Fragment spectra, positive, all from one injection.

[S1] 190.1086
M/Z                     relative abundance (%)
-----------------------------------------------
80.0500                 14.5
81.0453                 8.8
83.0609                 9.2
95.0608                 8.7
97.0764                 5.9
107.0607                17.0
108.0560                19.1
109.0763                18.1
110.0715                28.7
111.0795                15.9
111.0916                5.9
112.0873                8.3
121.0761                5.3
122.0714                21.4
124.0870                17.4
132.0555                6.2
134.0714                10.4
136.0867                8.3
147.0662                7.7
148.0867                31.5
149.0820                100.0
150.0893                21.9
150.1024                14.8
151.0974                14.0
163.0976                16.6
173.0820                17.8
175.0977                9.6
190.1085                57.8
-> Ion formula C9H12N5+; adduct and structure open. Retention time: 9.4 min.
Peak assignments: 80.0500 C5H6N+ loss of C4H6N4; 81.0453 C4H5N2+ loss of C5H7N3; 83.0609 C4H7N2+ loss of C5H5N3; 95.0608 C5H7N2+ loss of C4H5N3; 97.0764 C5H9N2+ loss of C4H3N3; 107.0607 C6H7N2+ loss of C3H5N3; 108.0560 C5H6N3+ loss of C4H6N2; 109.0763 C6H9N2+ loss of C3H3N3; 110.0715 C5H8N3+ loss of C4H4N2; 112.0873 C5H10N3+ loss of C4H2N2; 121.0761 C7H9N2+ loss of C2H3N3; 122.0714 C6H8N3+ loss of C3H4N2; 124.0870 C6H10N3+ loss of C3H2N2; 132.0555 C7H6N3+ loss of C2H6N2; 134.0714 C7H8N3+ loss of C2H4N2; 136.0867 C7H10N3+ loss of C2H2N2; 147.0662 C7H7N4+ loss of C2H5N; 148.0867 C8H10N3+ loss of CH2N2; 149.0820 C7H9N4+ loss of C2H3N; 150.1024 C8H12N3+ loss of CN2; 151.0974 C7H11N4+ loss of C2HN; 163.0976 C8H11N4+ loss of HCN; 173.0820 C9H9N4+ loss of NH3; 190.1085 C9H12N5+ (precursor)

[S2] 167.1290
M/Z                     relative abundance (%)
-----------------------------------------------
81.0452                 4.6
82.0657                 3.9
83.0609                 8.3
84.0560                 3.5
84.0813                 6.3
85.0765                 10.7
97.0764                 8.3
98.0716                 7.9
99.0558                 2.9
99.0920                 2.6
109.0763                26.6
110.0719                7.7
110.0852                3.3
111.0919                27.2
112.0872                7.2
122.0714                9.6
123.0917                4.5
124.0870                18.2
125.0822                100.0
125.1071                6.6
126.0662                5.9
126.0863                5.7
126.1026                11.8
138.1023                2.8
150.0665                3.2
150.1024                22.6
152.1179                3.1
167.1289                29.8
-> Ion C8H15N4+, likely [M+H]+ of C8H14N4; structure open. Retention time: 8.9 min.
Peak assignments: 81.0452 C4H5N2+ loss of C4H10N2; 83.0609 C4H7N2+ loss of C4H8N2; 84.0813 C5H10N+ loss of C3H5N3; 85.0765 C4H9N2+ loss of C4H6N2; 97.0764 C5H9N2+ loss of C3H6N2; 98.0716 C4H8N3+ loss of C4H7N; 109.0763 C6H9N2+ loss of C2H6N2; 110.0719 C5H8N3+ loss of C3H7N; 111.0919 C6H11N2+ loss of C2H4N2; 112.0872 C5H10N3+ loss of C3H5N; 122.0714 C6H8N3+ loss of C2H7N; 123.0917 C7H11N2+ loss of CH4N2; 124.0870 C6H10N3+ loss of C2H5N; 125.0822 C5H9N4+ loss of C3H6; 125.1071 C7H13N2+ loss of CH2N2; 126.1026 C6H12N3+ loss of C2H3N; 150.1024 C8H12N3+ loss of NH3; 167.1289 C8H15N4+ (precursor)

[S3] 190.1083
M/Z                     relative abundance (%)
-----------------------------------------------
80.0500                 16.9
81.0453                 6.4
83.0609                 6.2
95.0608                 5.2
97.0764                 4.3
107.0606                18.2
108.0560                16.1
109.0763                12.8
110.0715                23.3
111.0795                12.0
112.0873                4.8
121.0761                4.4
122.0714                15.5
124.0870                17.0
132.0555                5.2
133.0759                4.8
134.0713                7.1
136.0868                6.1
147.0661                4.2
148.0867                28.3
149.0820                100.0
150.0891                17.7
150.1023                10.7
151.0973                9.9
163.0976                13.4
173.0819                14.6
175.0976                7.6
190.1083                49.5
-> Ion formula C9H12N5+; adduct and structure open. Retention time: 10.3 min.
Peak assignments: 80.0500 C5H6N+ loss of C4H6N4; 81.0453 C4H5N2+ loss of C5H7N3; 83.0609 C4H7N2+ loss of C5H5N3; 95.0608 C5H7N2+ loss of C4H5N3; 97.0764 C5H9N2+ loss of C4H3N3; 107.0606 C6H7N2+ loss of C3H5N3; 108.0560 C5H6N3+ loss of C4H6N2; 109.0763 C6H9N2+ loss of C3H3N3; 110.0715 C5H8N3+ loss of C4H4N2; 112.0873 C5H10N3+ loss of C4H2N2; 121.0761 C7H9N2+ loss of C2H3N3; 122.0714 C6H8N3+ loss of C3H4N2; 124.0870 C6H10N3+ loss of C3H2N2; 132.0555 C7H6N3+ loss of C2H6N2; 133.0759 C8H9N2+ loss of CH3N3; 134.0713 C7H8N3+ loss of C2H4N2; 136.0868 C7H10N3+ loss of C2H2N2; 147.0661 C7H7N4+ loss of C2H5N; 148.0867 C8H10N3+ loss of CH2N2; 149.0820 C7H9N4+ loss of C2H3N; 150.1023 C8H12N3+ loss of CN2; 163.0976 C8H11N4+ loss of HCN; 173.0819 C9H9N4+ loss of NH3; 190.1083 C9H12N5+ (precursor)

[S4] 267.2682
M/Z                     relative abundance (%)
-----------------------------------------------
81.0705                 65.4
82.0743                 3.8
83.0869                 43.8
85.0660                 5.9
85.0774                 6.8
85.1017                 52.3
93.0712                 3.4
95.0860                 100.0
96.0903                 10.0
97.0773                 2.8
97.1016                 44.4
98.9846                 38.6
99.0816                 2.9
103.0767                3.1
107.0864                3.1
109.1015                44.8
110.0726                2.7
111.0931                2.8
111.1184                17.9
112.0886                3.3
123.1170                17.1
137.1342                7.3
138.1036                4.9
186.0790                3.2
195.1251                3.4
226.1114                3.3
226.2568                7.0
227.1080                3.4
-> Ion formula C18H35O+; adduct and structure open. Class: Fatty Acyls. Retention time: 9.0 min.
Possible structures for C18H36O2 [M+H-H2O]+ (probability): 10% stearic acid, CCCCCCCCCCCCCCCCCC(=O)O; 90% something else
Peak assignments: 81.0705 C6H9+ loss of C12H26O; 85.0660 C5H9O+ loss of C13H26; 85.1017 C6H13+ loss of C12H22O; 95.0860 C7H11+ loss of C11H24O; 97.1016 C7H13+ loss of C11H22O; 109.1015 C8H13+ loss of C10H22O; 123.1170 C9H15+ loss of C9H20O

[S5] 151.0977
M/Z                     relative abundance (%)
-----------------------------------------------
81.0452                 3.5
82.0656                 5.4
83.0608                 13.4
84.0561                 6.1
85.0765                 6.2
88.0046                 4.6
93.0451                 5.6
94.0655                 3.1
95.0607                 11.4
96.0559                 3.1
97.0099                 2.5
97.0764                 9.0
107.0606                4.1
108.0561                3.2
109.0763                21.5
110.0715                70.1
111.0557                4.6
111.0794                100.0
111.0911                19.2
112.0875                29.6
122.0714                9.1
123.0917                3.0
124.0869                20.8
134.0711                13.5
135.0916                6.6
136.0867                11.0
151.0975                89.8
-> Ion formula C7H11N4+; adduct and structure open. Retention time: 10.0 min.
Peak assignments: 82.0656 C5H8N+ loss of C2H3N3; 83.0608 C4H7N2+ loss of C3H4N2; 84.0561 C3H6N3+ loss of C4H5N; 85.0765 C4H9N2+ loss of C3H2N2; 93.0451 C5H5N2+ loss of C2H6N2; 95.0607 C5H7N2+ loss of C2H4N2; 97.0764 C5H9N2+ loss of C2H2N2; 107.0606 C6H7N2+ loss of CH4N2; 109.0763 C6H9N2+ loss of CH2N2; 110.0715 C5H8N3+ loss of C2H3N; 111.0911 C6H11N2+ loss of CN2; 112.0875 C5H10N3+ loss of C2HN; 122.0714 C6H8N3+ loss of CH3N; 124.0869 C6H10N3+ loss of HCN; 134.0711 C7H8N3+ loss of NH3; 151.0975 C7H11N4+ (precursor)

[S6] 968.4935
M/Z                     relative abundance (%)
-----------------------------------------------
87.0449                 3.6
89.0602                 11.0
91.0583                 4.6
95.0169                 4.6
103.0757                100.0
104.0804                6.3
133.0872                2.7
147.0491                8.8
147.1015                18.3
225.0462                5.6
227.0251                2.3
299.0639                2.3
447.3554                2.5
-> No confident match or formula. Retention time: 10.3 min.

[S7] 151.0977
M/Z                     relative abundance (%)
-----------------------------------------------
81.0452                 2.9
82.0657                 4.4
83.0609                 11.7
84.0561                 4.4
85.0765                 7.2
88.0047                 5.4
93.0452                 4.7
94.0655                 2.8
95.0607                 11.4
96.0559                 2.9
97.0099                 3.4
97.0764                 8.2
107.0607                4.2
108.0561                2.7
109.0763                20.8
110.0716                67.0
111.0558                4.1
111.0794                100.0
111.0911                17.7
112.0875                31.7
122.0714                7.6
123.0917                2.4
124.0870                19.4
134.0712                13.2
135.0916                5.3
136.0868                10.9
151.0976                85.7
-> Ion formula C7H11N4+; adduct and structure open. Retention time: 10.8 min.
Peak assignments: 82.0657 C5H8N+ loss of C2H3N3; 83.0609 C4H7N2+ loss of C3H4N2; 84.0561 C3H6N3+ loss of C4H5N; 85.0765 C4H9N2+ loss of C3H2N2; 93.0452 C5H5N2+ loss of C2H6N2; 95.0607 C5H7N2+ loss of C2H4N2; 97.0764 C5H9N2+ loss of C2H2N2; 107.0607 C6H7N2+ loss of CH4N2; 109.0763 C6H9N2+ loss of CH2N2; 110.0716 C5H8N3+ loss of C2H3N; 111.0911 C6H11N2+ loss of CN2; 112.0875 C5H10N3+ loss of C2HN; 122.0714 C6H8N3+ loss of CH3N; 124.0870 C6H10N3+ loss of HCN; 134.0712 C7H8N3+ loss of NH3; 151.0976 C7H11N4+ (precursor)

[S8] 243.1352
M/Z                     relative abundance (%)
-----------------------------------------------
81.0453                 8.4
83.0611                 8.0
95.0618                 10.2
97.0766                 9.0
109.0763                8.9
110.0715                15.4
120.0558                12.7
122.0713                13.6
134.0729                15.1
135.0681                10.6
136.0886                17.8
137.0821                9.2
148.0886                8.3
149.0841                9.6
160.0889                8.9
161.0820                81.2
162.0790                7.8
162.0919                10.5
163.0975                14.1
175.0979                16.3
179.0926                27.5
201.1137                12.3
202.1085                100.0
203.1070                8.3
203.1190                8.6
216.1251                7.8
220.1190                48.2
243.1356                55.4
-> Ion formula C12H15N6+; adduct and structure open. Another ion of the same compound would help confirm this. Retention time: 10.0 min.
Peak assignments: 81.0453 C4H5N2+ loss of C8H10N4; 83.0611 C4H7N2+ loss of C8H8N4; 97.0766 C5H9N2+ loss of C7H6N4; 109.0763 C6H9N2+ loss of C6H6N4; 110.0715 C5H8N3+ loss of C7H7N3; 120.0558 C6H6N3+ loss of C6H9N3; 122.0713 C6H8N3+ loss of C6H7N3; 137.0821 C6H9N4+ loss of C6H6N2; 161.0820 C8H9N4+ loss of C4H6N2; 163.0975 C8H11N4+ loss of C4H4N2; 175.0979 C9H11N4+ loss of C3H4N2; 201.1137 C11H13N4+ loss of CH2N2; 202.1085 C10H12N5+ loss of C2H3N; 216.1251 C11H14N5+ loss of HCN; 243.1356 C12H15N6+ (precursor)

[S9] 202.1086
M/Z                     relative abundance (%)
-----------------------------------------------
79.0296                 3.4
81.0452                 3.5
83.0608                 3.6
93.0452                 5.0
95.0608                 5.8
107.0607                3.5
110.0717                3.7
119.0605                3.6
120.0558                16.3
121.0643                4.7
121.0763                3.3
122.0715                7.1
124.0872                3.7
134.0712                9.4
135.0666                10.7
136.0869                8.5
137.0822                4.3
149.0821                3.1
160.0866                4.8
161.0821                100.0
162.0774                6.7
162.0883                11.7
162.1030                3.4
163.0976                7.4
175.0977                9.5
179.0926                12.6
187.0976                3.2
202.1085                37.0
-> Ion formula C10H12N5+; adduct and structure open. Retention time: 9.4 min.
Peak assignments: 93.0452 C5H5N2+ loss of C5H7N3; 95.0608 C5H7N2+ loss of C5H5N3; 120.0558 C6H6N3+ loss of C4H6N2; 122.0715 C6H8N3+ loss of C4H4N2; 134.0712 C7H8N3+ loss of C3H4N2; 135.0666 C6H7N4+ loss of C4H5N; 136.0869 C7H10N3+ loss of C3H2N2; 137.0822 C6H9N4+ loss of C4H3N; 160.0866 C9H10N3+ loss of CH2N2; 161.0821 C8H9N4+ loss of C2H3N; 162.0774 C7H8N5+ loss of C3H4; 163.0976 C8H11N4+ loss of C2HN; 175.0977 C9H11N4+ loss of HCN; 202.1085 C10H12N5+ (precursor)

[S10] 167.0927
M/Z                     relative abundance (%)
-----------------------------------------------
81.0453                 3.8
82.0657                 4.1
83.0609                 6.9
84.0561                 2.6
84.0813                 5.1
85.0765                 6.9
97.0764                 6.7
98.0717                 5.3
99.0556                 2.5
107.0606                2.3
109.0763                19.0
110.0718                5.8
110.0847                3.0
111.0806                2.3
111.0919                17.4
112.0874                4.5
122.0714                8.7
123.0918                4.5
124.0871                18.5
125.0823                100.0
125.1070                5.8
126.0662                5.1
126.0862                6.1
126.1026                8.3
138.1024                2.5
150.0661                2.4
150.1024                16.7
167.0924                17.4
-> Ion formula C7H11N4O+; adduct and structure open. Class: Organonitrogen compounds. Retention time: 9.2 min.
Peak assignments: 82.0657 C5H8N+ loss of C2H3N3O; 83.0609 C4H7N2+ loss of C3H4N2O; 84.0813 C5H10N+ loss of C2HN3O; 85.0765 C4H9N2+ loss of C3H2N2O; 97.0764 C5H9N2+ loss of C2H2N2O; 98.0717 C4H8N3+ loss of C3H3NO; 109.0763 C6H9N2+ loss of CH2N2O; 110.0718 C5H8N3+ loss of C2H3NO; 111.0919 C6H11N2+ loss of CN2O; 112.0874 C5H10N3+ loss of C2HNO; 122.0714 C6H8N3+ loss of CH3NO; 124.0871 C6H10N3+ loss of HNCO; 125.0823 C5H9N4+ loss of C2H2O; 126.0662 C5H8N3O+ loss of C2H3N; 167.0924 C7H11N4O+ (precursor)

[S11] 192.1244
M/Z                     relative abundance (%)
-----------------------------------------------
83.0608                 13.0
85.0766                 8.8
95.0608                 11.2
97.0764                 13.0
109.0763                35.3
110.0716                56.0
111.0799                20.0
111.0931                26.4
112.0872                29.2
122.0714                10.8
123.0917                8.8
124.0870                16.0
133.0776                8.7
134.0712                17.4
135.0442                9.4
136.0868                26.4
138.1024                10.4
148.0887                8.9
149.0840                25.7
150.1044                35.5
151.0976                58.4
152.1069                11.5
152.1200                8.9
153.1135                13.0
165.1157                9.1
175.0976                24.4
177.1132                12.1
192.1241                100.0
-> Ion formula C9H14N5+; adduct and structure open. Retention time: 9.4 min.
Peak assignments: 83.0608 C4H7N2+ loss of C5H7N3; 85.0766 C4H9N2+ loss of C5H5N3; 95.0608 C5H7N2+ loss of C4H7N3; 97.0764 C5H9N2+ loss of C4H5N3; 109.0763 C6H9N2+ loss of C3H5N3; 110.0716 C5H8N3+ loss of C4H6N2; 112.0872 C5H10N3+ loss of C4H4N2; 122.0714 C6H8N3+ loss of C3H6N2; 123.0917 C7H11N2+ loss of C2H3N3; 124.0870 C6H10N3+ loss of C3H4N2; 134.0712 C7H8N3+ loss of C2H6N2; 136.0868 C7H10N3+ loss of C2H4N2; 138.1024 C7H12N3+ loss of C2H2N2; 151.0976 C7H11N4+ loss of C2H3N; 153.1135 C7H13N4+ loss of C2HN; 175.0976 C9H11N4+ loss of NH3; 192.1241 C9H14N5+ (precursor)

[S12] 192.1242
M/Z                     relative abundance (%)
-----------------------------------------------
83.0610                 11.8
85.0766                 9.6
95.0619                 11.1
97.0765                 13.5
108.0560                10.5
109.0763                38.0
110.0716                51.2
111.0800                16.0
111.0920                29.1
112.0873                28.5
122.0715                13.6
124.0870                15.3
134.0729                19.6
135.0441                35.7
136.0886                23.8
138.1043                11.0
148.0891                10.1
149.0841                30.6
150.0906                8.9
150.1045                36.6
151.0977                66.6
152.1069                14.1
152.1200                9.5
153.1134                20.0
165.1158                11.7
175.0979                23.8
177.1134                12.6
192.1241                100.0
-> Ion formula C9H14N5+; adduct and structure open. Retention time: 8.9 min.
Peak assignments: 83.0610 C4H7N2+ loss of C5H7N3; 85.0766 C4H9N2+ loss of C5H5N3; 97.0765 C5H9N2+ loss of C4H5N3; 108.0560 C5H6N3+ loss of C4H8N2; 109.0763 C6H9N2+ loss of C3H5N3; 110.0716 C5H8N3+ loss of C4H6N2; 111.0920 C6H11N2+ loss of C3H3N3; 112.0873 C5H10N3+ loss of C4H4N2; 122.0715 C6H8N3+ loss of C3H6N2; 124.0870 C6H10N3+ loss of C3H4N2; 150.0906 C7H10N4+•; 151.0977 C7H11N4+ loss of C2H3N; 152.1069 C7H12N4+•; 153.1134 C7H13N4+ loss of C2HN; 175.0979 C9H11N4+ loss of NH3; 192.1241 C9H14N5+ (precursor)

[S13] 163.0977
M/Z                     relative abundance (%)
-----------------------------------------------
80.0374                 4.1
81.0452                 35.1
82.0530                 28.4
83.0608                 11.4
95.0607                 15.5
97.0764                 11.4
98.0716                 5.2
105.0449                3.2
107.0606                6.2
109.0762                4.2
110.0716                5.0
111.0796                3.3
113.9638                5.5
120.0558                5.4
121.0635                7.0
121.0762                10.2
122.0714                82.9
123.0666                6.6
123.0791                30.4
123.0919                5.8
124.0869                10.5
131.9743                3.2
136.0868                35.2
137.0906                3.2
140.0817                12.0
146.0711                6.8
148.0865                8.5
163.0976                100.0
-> Ion formula C8H11N4+; adduct and structure open. Retention time: 10.2 min.
Peak assignments: 81.0452 C4H5N2+ loss of C4H6N2; 83.0608 C4H7N2+ loss of C4H4N2; 95.0607 C5H7N2+ loss of C3H4N2; 97.0764 C5H9N2+ loss of C3H2N2; 98.0716 C4H8N3+ loss of C4H3N; 107.0606 C6H7N2+ loss of C2H4N2; 109.0762 C6H9N2+ loss of C2H2N2; 110.0716 C5H8N3+ loss of C3H3N; 120.0558 C6H6N3+ loss of C2H5N; 121.0762 C7H9N2+ loss of CH2N2; 122.0714 C6H8N3+ loss of C2H3N; 123.0666 C5H7N4+ loss of C3H4; 123.0791 C6H9N3+•; 123.0919 C7H11N2+ loss of CN2; 124.0869 C6H10N3+ loss of C2HN; 136.0868 C7H10N3+ loss of HCN; 146.0711 C8H8N3+ loss of NH3; 163.0976 C8H11N4+ (precursor)

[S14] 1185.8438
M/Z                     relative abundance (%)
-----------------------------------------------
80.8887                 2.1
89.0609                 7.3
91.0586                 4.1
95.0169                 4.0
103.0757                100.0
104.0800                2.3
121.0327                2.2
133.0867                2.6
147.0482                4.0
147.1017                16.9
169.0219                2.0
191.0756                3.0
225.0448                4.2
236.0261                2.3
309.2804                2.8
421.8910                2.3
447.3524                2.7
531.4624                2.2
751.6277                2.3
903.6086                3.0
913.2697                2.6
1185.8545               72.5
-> Unknown. Retention time: 10.3 min.

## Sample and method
Source: Homo sapiens
Mass spectrometer: Q Exactive
Preparation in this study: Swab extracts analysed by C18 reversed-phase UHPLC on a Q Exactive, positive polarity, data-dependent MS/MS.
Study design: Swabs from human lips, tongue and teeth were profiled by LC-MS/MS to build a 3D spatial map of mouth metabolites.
Method: C18 RP-UHPLC, Q Exactive, positive mode
Material: mouth swab
Data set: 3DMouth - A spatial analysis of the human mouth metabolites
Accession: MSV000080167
